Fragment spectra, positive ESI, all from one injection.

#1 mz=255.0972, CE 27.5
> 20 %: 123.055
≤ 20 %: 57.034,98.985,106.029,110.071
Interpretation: [M]+, C11H15N2O5, c1cc(C(N)=O)c[n+](C2OC(CO)C(O)C2O)c1, Nicotinamide riboside [level 2].
Assigned peaks: 57.034: C3H5O+; 106.029: C6H4NO+; 123.055: C6H7N2O+

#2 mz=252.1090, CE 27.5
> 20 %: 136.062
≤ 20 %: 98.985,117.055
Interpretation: Neutral formula C10H13N5O3 ([M+H]+); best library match Deoxyadenosine, SMILES Nc1ncnc2c1ncn2C1CC(O)C(CO)O1. The spectrum does not separate it from 5'-deoxyadenosine (CC1OC(n2cnc3c(N)ncnc32)C(O)C1O).
Assigned peaks: 117.055: C5H9O3+; 136.062: C5H6N5+

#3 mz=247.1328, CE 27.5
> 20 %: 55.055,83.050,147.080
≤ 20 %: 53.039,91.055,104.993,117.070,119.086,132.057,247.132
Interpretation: Ion formula C15H19O3+; adduct and structure open. (p = 1.00).
Assigned peaks: 55.055: C4H7+; 83.050: C5H7O+; 91.055: C7H7+; 119.086: C9H11+; 147.080: C10H11O+; 247.132: precursor

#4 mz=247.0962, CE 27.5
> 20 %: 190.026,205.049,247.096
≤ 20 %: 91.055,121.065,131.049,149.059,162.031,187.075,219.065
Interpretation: Ion C14H15O4+, likely [M+H]+ of C14H14O4; structure open. Likely class: Coumarins and derivatives. (p = 0.75).
Assigned peaks: 121.065: C8H9O+; 131.049: C9H7O+; 162.031: C9H6O3+•; 190.026: C10H6O4+•; 205.049: C11H9O4+ (C3H6 lost); 219.065: C12H11O4+ (C2H4 lost); 247.096: precursor

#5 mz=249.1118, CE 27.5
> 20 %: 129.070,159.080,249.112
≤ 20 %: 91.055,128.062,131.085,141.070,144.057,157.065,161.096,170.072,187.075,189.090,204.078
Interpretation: Ion formula C14H17O4+; adduct and structure open. (p = 1.00).
Assigned peaks: 91.055: C7H7+; 128.062: C10H8+•; 129.070: C10H9+; 131.085: C10H11+; 141.070: C11H9+; 144.057: C10H8O+•; 157.065: C11H9O+ (C3H8O3 lost); 159.080: C11H11O+ (C3H6O3 lost); 161.096: C11H13O+ (C3H4O3 lost); 170.072: C12H10O+•; 187.075: C12H11O2+ (C2H6O2 lost); 189.090: C12H13O2+ (C2H4O2 lost); 204.078: C12H12O3+•; 249.112: precursor

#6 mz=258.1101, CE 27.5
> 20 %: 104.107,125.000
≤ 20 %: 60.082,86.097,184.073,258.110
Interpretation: Unassigned.

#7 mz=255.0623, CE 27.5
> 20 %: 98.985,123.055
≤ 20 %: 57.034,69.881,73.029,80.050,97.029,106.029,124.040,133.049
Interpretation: Unknown.

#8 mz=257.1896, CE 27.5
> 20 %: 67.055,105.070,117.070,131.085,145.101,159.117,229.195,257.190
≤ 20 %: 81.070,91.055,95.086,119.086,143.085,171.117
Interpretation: Ion formula C18H25O+; adduct and structure open. (p = 1.00).
Assigned peaks: 67.055: C5H7+; 81.070: C6H9+; 91.055: C7H7+; 95.086: C7H11+; 105.070: C8H9+; 117.070: C9H9+; 119.086: C9H11+; 131.085: C10H11+; 143.085: C11H11+; 145.101: C11H13+; 159.117: C12H15+ (C6H10O lost); 171.117: C13H15+ (C5H10O lost); 229.195: C17H25+ (CO lost); 257.190: precursor

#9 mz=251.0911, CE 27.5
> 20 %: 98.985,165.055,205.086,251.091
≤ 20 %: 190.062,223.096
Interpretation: Ion formula C13H15O5+; adduct and structure open. (p = 0.95).
Assigned peaks: 165.055: C9H9O3+ (C4H6O2 lost); 205.086: C12H13O3+ (CH2O2 lost); 223.096: C12H15O4+ (CO lost); 251.091: precursor

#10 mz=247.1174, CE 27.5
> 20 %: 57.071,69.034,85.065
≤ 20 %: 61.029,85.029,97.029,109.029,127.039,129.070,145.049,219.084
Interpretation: Ion formula C11H19O6+; adduct and structure open. (p = 1.00).
Assigned peaks: 57.071: C4H9+; 61.029: C2H5O2+; 69.034: C4H5O+; 85.029: C4H5O2+; 85.065: C5H9O+; 97.029: C5H5O2+; 109.029: C6H5O2+; 127.039: C6H7O3+

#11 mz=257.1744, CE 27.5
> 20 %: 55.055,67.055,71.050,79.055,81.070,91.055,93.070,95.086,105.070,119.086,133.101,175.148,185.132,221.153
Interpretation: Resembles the [M+H]+ spectrum of Brassylic acid (O=C(O)CCCCCCCCCCCC(=O)O, m/z 245.1747); the precursor differs by +C. 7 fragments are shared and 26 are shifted. So [M+H]+ of C14H24O4. The formula is firmer than the structure.
Assigned peaks: 55.055: C4H7+; 67.055: C5H7+; 71.050: C4H7O+; 79.055: C6H7+; 81.070: C6H9+; 91.055: C7H7+; 93.070: C7H9+; 95.086: C7H11+; 105.070: C8H9+; 119.086: C9H11+; 133.101: C10H13+; 175.148: C13H19+ (CH6O4 lost); 185.132: C14H17+ (H8O4 lost); 221.153: C14H21O2+ (2 H2O lost)

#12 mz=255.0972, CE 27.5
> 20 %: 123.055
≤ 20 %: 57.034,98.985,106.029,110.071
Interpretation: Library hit: Nicotinamide riboside; C11H15N2O5; [M]+; NC(=O)c1ccc[n+](C2OC(CO)C(O)C2O)c1.
Assigned peaks: 57.034: C3H5O+; 106.029: C6H4NO+; 123.055: C6H7N2O+

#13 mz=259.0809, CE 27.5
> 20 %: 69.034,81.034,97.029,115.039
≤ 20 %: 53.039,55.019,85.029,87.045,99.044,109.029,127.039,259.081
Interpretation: Ion formula C11H15O7+; adduct and structure open. (p = 1.00).
Assigned peaks: 53.039: C4H5+; 55.019: C3H3O+; 69.034: C4H5O+; 81.034: C5H5O+; 85.029: C4H5O2+; 87.045: C4H7O2+; 97.029: C5H5O2+; 99.044: C5H7O2+; 109.029: C6H5O2+; 115.039: C5H7O3+; 127.039: C6H7O3+; 259.081: precursor

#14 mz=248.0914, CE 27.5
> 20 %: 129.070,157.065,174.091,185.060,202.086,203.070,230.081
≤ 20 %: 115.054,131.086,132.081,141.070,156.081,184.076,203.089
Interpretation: Ion C13H14NO4+, likely [M+H]+ of C13H13NO4; structure open. (p = 0.94).
Possible structures for C13H13NO4 [M+H]+ (probability): O=C(O)CC1(c2ccccc2)CCC(=O)NC1=O (in silico), p=0.12; 3-(2,5-dioxo-3-phenylpyrrolidin-3-yl)propanoic acid, O=C(O)CCC1(c2ccccc2)CC(=O)NC1=O, p=0.06; 2-(2,5-dioxopyrrolidin-3-yl)-3-phenylpropanoic acid, O=C1CC(C(Cc2ccccc2)C(=O)O)C(=O)N1, p=0.04; 3-(3,5-dioxo-2-phenylpyrrolidin-2-yl)propanoic acid, O=C(O)CCC1(c2ccccc2)NC(=O)CC1=O, p=0.04; 2-[2-(2,6-dioxopiperidin-3-yl)phenyl]acetic acid, O=C(O)Cc1ccccc1C1CCC(=O)NC1=O, p=0.03; something else, p=0.71
Assigned peaks: 115.054: C9H7+; 129.070: C10H9+; 131.086: C10H11+; 132.081: C9H10N+; 141.070: C11H9+; 156.081: C11H10N+ (C2H4O4 lost); 157.065: C11H9O+ (C2H5NO3 lost); 174.091: C11H12NO+ (C2H2O3 lost); 184.076: C12H10NO+ (CH2O2 + H2O lost); 185.060: C12H9O2+ (CH5NO2 lost); 202.086: C12H12NO2+ (CH2O2 lost); 203.070: C12H11O3+ (CH3NO lost); 230.081: C13H12NO3+ (H2O lost)

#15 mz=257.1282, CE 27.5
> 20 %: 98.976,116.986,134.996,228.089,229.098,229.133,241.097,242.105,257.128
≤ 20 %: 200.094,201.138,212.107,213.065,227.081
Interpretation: Ion formula C15H17N2O2+; adduct and structure open. (p = 0.92).
Assigned peaks: 200.094: C12H12N2O+•; 201.138: C13H17N2+ (C2O2 lost); 212.107: C14H14NO+ (CH3NO lost); 213.065: C12H9N2O2+ (C3H8 lost); 227.081: C13H11N2O2+ (C2H6 lost); 228.089: C13H12N2O2+•; 229.098: C13H13N2O2+ (C2H4 lost); 229.133: C14H17N2O+ (CO lost); 241.097: C14H13N2O2+ (CH4 lost); 242.105: C14H14N2O2+•; 257.128: precursor

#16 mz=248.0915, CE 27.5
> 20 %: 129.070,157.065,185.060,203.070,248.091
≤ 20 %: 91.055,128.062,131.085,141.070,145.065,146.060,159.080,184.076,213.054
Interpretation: Ion formula C13H14NO4+; adduct and structure open. (p = 1.00).
Assigned peaks: 91.055: C7H7+; 128.062: C10H8+•; 129.070: C10H9+; 131.085: C10H11+; 141.070: C11H9+; 145.065: C10H9O+; 146.060: C9H8NO+; 157.065: C11H9O+ (C2H5NO3 lost); 159.080: C11H11O+ (C2H3NO3 lost); 184.076: C12H10NO+ (CH2O2 + H2O lost); 185.060: C12H9O2+ (CH5NO2 lost); 203.070: C12H11O3+ (CH3NO lost); 213.054: C13H9O3+ (H2O + NH3 lost); 248.091: precursor

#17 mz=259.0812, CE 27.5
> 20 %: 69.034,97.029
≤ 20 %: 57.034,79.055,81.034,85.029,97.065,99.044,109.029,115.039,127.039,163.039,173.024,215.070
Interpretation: Ion formula C11H15O7+; adduct and structure open. (p = 1.00).
Assigned peaks: 57.034: C3H5O+; 69.034: C4H5O+; 79.055: C6H7+; 81.034: C5H5O+; 85.029: C4H5O2+; 97.029: C5H5O2+; 97.065: C6H9O+; 99.044: C5H7O2+; 109.029: C6H5O2+; 115.039: C5H7O3+; 127.039: C6H7O3+; 163.039: C9H7O3+ (C2H8O4 lost)

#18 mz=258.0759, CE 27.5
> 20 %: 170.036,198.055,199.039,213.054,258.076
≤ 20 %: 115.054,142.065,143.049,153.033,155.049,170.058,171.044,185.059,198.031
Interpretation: Ion formula C14H12NO4+; adduct and structure open. (p = 0.95).
Assigned peaks: 115.054: C9H7+; 142.065: C10H8N+; 143.049: C10H7O+; 155.049: C11H7O+; 170.036: C11H6O2+•; 171.044: C11H7O2+ (C3H5NO2 lost); 185.059: C12H9O2+ (C2H3NO2 lost); 198.055: C12H8NO2+ (C2H4O2 lost); 199.039: C12H7O3+ (C2H5NO lost); 213.054: C13H9O3+ (CH3NO lost); 258.076: precursor

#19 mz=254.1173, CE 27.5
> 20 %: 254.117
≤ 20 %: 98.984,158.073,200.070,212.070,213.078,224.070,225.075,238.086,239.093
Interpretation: Ion formula C16H16NO2+; adduct and structure open. (p = 0.93).
Assigned peaks: 200.070: C12H10NO2+ (C4H6 lost); 212.070: C13H10NO2+ (C3H6 lost); 213.078: C13H11NO2+•; 224.070: C14H10NO2+ (C2H6 lost); 238.086: C15H12NO2+ (CH4 lost); 254.117: precursor

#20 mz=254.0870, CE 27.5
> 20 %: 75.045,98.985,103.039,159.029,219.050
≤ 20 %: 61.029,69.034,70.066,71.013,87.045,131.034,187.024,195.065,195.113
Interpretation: Ion C8H16NO8+, likely [M+NH4]+ of C8H12O8; structure open. (p = 0.95).
Possible structures for C8H12O8 [M+NH4]+ (probability): COC(=O)C(O)C(O)(C(=O)OC)C(=O)OC (in silico), p=0.13; COC(=O)C(O)C(O)(CC(=O)O)C(=O)OC, p=0.09; something else, p=0.78
Assigned peaks: 61.029: C2H5O2+; 69.034: C4H5O+; 71.013: C3H3O2+; 75.045: C3H7O2+; 87.045: C4H7O2+; 103.039: C4H7O3+; 131.034: C5H7O4+; 159.029: C6H7O5+ (C2H9NO3 lost); 187.024: C7H7O6+ (CH9NO2 lost); 219.050: C8H11O7+ (H2O + NH3 lost)

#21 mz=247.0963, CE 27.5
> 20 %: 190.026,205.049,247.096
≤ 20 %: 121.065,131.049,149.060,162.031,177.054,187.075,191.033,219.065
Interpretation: Ion formula C14H15O4+; adduct and structure open. Likely class: Coumarins and derivatives. (p = 1.00).
Assigned peaks: 121.065: C8H9O+; 131.049: C9H7O+; 162.031: C9H6O3+•; 187.075: C12H11O2+ (C2H4O2 lost); 190.026: C10H6O4+•; 191.033: C10H7O4+ (C4H8 lost); 205.049: C11H9O4+ (C3H6 lost); 219.065: C12H11O4+ (C2H4 lost); 247.096: precursor

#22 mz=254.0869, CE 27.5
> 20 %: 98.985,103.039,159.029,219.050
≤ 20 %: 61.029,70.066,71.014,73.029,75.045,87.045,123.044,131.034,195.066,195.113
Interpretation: Ion C8H16NO8+, likely [M+NH4]+ of C8H12O8; structure open. (p = 0.95).
Possible structures for C8H12O8 [M+NH4]+ (probability): COC(=O)C(O)C(O)(C(=O)OC)C(=O)OC (in silico), p=0.13; COC(=O)C(O)C(O)(CC(=O)O)C(=O)OC, p=0.09; something else, p=0.78
Assigned peaks: 61.029: C2H5O2+; 71.014: C3H3O2+; 73.029: C3H5O2+; 75.045: C3H7O2+; 87.045: C4H7O2+; 103.039: C4H7O3+; 123.044: C7H7O2+; 131.034: C5H7O4+; 159.029: C6H7O5+ (C2H9NO3 lost); 219.050: C8H11O7+ (H2O + NH3 lost)

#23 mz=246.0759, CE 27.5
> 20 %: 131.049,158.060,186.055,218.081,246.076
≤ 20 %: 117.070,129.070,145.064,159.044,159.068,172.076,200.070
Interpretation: Ion formula C13H12NO4+; adduct and structure open. (p = 0.99).
Possible structures for C13H11NO4 [M+H]+ (probability): 3-[4-(2,5-dioxopyrrol-3-yl)phenyl]propanoic acid, O=C(O)CCc1ccc(C2=CC(=O)NC2=O)cc1, p=0.17; 4-(4H-3,1-benzoxazin-6-yl)oxane-2,6-dione, O=C1CC(c2ccc3c(c2)COC=N3)CC(=O)O1, p=0.06; something else, p=0.77
Assigned peaks: 117.070: C9H9+; 129.070: C10H9+; 131.049: C9H7O+; 145.064: C10H9O+; 158.060: C10H8NO+ (C3H4O3 lost); 159.044: C10H7O2+ (C3H5NO2 lost); 159.068: C10H9NO+•; 172.076: C11H10NO+ (C2H2O3 lost); 186.055: C11H8NO2+ (C2H4O2 lost); 200.070: C12H10NO2+ (CH2O2 lost); 218.081: C12H12NO3+ (CO lost); 246.076: precursor

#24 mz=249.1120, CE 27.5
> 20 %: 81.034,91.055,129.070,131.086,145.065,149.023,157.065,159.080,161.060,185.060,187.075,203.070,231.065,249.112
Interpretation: Ion formula C14H17O4+; adduct and structure open. (p = 0.98).
Assigned peaks: 81.034: C5H5O+; 91.055: C7H7+; 129.070: C10H9+; 131.086: C10H11+; 145.065: C10H9O+; 149.023: C8H5O3+; 157.065: C11H9O+ (C3H8O3 lost); 159.080: C11H11O+ (C3H6O3 lost); 161.060: C10H9O2+ (C4H8O2 lost); 185.060: C12H9O2+ (C2H8O2 lost); 187.075: C12H11O2+ (C2H6O2 lost); 203.070: C12H11O3+ (C2H6O lost); 249.112: precursor

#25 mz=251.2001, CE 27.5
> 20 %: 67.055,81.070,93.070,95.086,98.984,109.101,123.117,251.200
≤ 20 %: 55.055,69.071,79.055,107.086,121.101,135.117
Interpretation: Ion formula C16H27O2+; adduct and structure open. Likely class: Fatty Acyls. (p = 1.00).
Assigned peaks: 55.055: C4H7+; 67.055: C5H7+; 69.071: C5H9+; 79.055: C6H7+; 81.070: C6H9+; 93.070: C7H9+; 95.086: C7H11+; 107.086: C8H11+; 109.101: C8H13+; 121.101: C9H13+; 123.117: C9H15+; 135.117: C10H15+; 251.200: precursor

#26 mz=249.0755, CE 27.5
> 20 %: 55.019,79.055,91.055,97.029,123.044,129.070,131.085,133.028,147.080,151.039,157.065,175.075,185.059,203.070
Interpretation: Ion formula C13H13O5+; adduct and structure open. (p = 1.00).
Assigned peaks: 55.019: C3H3O+; 79.055: C6H7+; 91.055: C7H7+; 97.029: C5H5O2+; 123.044: C7H7O2+; 129.070: C10H9+; 131.085: C10H11+; 133.028: C8H5O2+; 147.080: C10H11O+; 151.039: C8H7O3+ (C5H6O2 lost); 157.065: C11H9O+ (C2H4O4 lost); 175.075: C11H11O2+ (C2H2O3 lost); 185.059: C12H9O2+ (CH2O2 + H2O lost); 203.070: C12H11O3+ (CH2O2 lost)

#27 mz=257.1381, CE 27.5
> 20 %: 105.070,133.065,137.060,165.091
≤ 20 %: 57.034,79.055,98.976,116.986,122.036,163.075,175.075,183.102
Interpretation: Ion C13H21O5+, likely [M+H]+ of C13H20O5; structure open. (p = 0.99).
Possible structures for C13H20O5 [M+H]+ (probability): 2-[4-(3-Hydroxypropyl)-2-methoxyphenoxy]-1,3-propanediol, COc1cc(CCCO)ccc1OC(CO)CO, p=0.50; something else, p=0.50
Assigned peaks: 57.034: C3H5O+; 105.070: C8H9+; 133.065: C9H9O+; 137.060: C8H9O2+; 163.075: C10H11O2+ (C3H10O3 lost); 165.091: C10H13O2+ (C3H8O3 lost)

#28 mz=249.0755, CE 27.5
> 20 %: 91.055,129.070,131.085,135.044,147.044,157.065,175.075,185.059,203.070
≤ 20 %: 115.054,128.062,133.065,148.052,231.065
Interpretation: Ion formula C13H13O5+; adduct and structure open. (p = 1.00).
Assigned peaks: 91.055: C7H7+; 115.054: C9H7+; 128.062: C10H8+•; 129.070: C10H9+; 131.085: C10H11+; 133.065: C9H9O+; 135.044: C8H7O2+; 147.044: C9H7O2+; 148.052: C9H8O2+•; 157.065: C11H9O+ (C2H4O4 lost); 175.075: C11H11O2+ (C2H2O3 lost); 185.059: C12H9O2+ (CH2O2 + H2O lost); 203.070: C12H11O3+ (CH2O2 lost); 231.065: C13H11O4+ (H2O lost)

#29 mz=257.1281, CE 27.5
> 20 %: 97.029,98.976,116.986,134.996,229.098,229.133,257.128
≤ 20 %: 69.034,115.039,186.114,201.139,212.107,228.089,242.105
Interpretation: Ion formula C15H17N2O2+; adduct and structure open. (p = 0.92).
Assigned peaks: 69.034: C4H5O+; 97.029: C5H5O2+; 186.114: C12H14N2+•; 201.139: C13H17N2+ (C2O2 lost); 212.107: C14H14NO+ (CH3NO lost); 228.089: C13H12N2O2+•; 229.098: C13H13N2O2+ (C2H4 lost); 229.133: C14H17N2O+ (CO lost); 242.105: C14H14N2O2+•; 257.128: precursor

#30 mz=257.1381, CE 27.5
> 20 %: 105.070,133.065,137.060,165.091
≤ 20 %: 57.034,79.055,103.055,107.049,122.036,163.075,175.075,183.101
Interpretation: Ion C13H21O5+, likely [M+H]+ of C13H20O5; structure open. (p = 1.00).
Possible structures for C13H20O5 [M+H]+ (probability): 2-[4-(3-Hydroxypropyl)-2-methoxyphenoxy]-1,3-propanediol, COc1cc(CCCO)ccc1OC(CO)CO, p=0.50; something else, p=0.50
Assigned peaks: 57.034: C3H5O+; 79.055: C6H7+; 103.055: C8H7+; 105.070: C8H9+; 133.065: C9H9O+; 137.060: C8H9O2+; 163.075: C10H11O2+ (C3H10O3 lost); 165.091: C10H13O2+ (C3H8O3 lost); 175.075: C11H11O2+ (C2H10O3 lost)

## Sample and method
Source given for the study: Clematis chinensis
Mass spectrometer: Q Exactive
Data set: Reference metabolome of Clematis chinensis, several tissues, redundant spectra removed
